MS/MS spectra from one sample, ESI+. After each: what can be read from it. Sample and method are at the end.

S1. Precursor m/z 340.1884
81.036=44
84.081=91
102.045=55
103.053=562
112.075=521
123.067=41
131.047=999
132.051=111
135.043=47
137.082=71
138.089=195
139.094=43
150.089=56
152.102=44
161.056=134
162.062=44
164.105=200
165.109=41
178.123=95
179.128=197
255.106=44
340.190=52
The ion is C21H26NO3+. Estimated probability 0.99. Observed at 6.8 min.

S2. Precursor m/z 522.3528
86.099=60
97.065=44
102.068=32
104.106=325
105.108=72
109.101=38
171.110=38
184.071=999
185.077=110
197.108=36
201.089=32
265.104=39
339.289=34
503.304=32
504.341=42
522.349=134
[M+H]+ of LPC 18:1, C26H52NO7P (rule-based lipid annotation). Observed at 6.8 min.

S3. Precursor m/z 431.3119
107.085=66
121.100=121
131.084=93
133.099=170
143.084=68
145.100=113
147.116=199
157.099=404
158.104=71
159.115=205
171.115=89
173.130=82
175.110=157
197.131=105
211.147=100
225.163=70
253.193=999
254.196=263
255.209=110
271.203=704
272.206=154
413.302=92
Ion C27H43O4+, likely [M+H]+ of C27H42O4; structure open. Class: Steroids and steroid derivatives. Estimated probability 0.96. Observed at 7.0 min.

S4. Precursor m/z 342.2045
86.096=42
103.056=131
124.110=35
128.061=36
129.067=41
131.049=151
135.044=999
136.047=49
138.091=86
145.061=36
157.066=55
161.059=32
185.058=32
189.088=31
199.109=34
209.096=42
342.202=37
Level 3: C21H27NO3 | [M+H]+ | Pipernonaline or isomer | O=C(C=CCCCCC=Cc1ccc2c(c1)OCO2)N1CCCCC1. Observed at 7.0 min.

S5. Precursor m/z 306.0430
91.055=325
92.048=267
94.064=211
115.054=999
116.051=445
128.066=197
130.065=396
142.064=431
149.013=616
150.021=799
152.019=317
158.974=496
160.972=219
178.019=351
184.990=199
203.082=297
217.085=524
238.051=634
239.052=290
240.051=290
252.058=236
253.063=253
Ion C16H14Cl2NO+, likely [M+H]+ of C16H13Cl2NO; structure open. Estimated probability 0.94. Observed at 7.0 min.
Chance of each structure for C16H13Cl2NO [M+H]+: 0.30 ON=C1CCC(c2ccc(Cl)c(Cl)c2)c2ccccc21 | 0.04 O=C1CCC(c2ccc(Cl)c(Cl)c2)c2ccccc2N1 | 0.66 something else

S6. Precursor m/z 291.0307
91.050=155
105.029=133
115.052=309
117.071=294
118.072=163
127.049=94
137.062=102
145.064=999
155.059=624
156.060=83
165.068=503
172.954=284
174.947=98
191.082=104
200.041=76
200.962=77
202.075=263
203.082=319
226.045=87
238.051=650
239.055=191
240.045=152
Ion C16H13Cl2O+, likely [M+H]+ of C16H12Cl2O; structure open. Estimated probability 0.92. Observed at 7.2 min.
Chance of each structure for C16H12Cl2O [M+H]+: 0.49 4-(3,4-dichlorophenyl)-3,4-dihydro-2H-naphthalen-1-one, O=C1CCC(c2ccc(Cl)c(Cl)c2)c2ccccc21 | 0.08 4-(2,4-dichlorophenyl)-3,4-dihydro-2H-naphthalen-1-one, O=C1CCC(c2ccc(Cl)cc2Cl)c2ccccc21 | 0.03 4-(2,3-dichlorophenyl)-3,4-dihydro-2H-naphthalen-1-one, O=C1CCC(c2cccc(Cl)c2Cl)c2ccccc21 | 0.40 something else

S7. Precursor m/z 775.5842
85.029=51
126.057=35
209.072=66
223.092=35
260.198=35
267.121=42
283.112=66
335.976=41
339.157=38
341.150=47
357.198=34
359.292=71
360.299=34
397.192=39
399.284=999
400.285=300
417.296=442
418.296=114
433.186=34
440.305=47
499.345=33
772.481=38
Tentative composition C48H80NaO6+. Estimated probability 0.52. Observed at 7.2 min.

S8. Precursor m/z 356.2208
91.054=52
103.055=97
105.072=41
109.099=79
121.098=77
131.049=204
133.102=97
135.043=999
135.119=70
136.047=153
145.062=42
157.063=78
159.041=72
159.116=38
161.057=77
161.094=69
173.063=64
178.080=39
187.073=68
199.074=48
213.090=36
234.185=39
The ion is C22H30NO3+. Estimated probability 1.00. Observed at 7.2 min.

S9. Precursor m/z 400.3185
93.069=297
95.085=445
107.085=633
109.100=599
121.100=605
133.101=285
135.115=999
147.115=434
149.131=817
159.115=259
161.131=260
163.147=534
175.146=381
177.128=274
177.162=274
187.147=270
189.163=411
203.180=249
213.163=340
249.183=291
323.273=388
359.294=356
Tentative composition C26H42NO2+. Another ion of the same compound would help confirm this. Estimated probability 0.80. Observed at 7.3 min.

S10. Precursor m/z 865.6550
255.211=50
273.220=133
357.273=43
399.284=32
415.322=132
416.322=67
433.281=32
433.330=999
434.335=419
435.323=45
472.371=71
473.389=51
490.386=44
The ion is C54H89O8+. Estimated probability 0.92. Observed at 7.4 min.

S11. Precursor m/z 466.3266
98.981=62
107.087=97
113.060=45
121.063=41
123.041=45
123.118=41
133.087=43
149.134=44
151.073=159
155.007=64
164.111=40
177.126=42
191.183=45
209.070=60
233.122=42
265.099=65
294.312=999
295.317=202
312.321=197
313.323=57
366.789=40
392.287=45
Ion C23H49NO6P+, likely [M+H]+ of C23H48NO6P; structure open. Estimated probability 0.92. Observed at 7.5 min.
Chance of each structure for C23H48NO6P [M+H]+: 0.09 CCCCCCCCC=CCCCCCCCCNCCOP(=O)(O)OCC(O)CO (in silico) | 0.91 something else

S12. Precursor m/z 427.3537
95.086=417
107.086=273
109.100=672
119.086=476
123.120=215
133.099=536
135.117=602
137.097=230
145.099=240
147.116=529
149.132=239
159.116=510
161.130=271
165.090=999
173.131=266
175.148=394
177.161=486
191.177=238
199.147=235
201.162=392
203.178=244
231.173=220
The ion is C29H47O2+. Estimated probability 0.98. Observed at 7.6 min.

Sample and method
Organisms in the study include: Homo sapiens, Bacteria
Acquired on: Orbitrap Fusion
Preparation in this study: Fecal samples; TMT MS3 quantitative proteomics on Orbitrap Fusion; metabolomics by LC-MS/MS on Bruker Maxis qTOF.
Study: UC Severity Multiomics MSV000082094
Keywords: Ulcerative Colitis, Metaproteomics, Quantitative Proteomics
Repository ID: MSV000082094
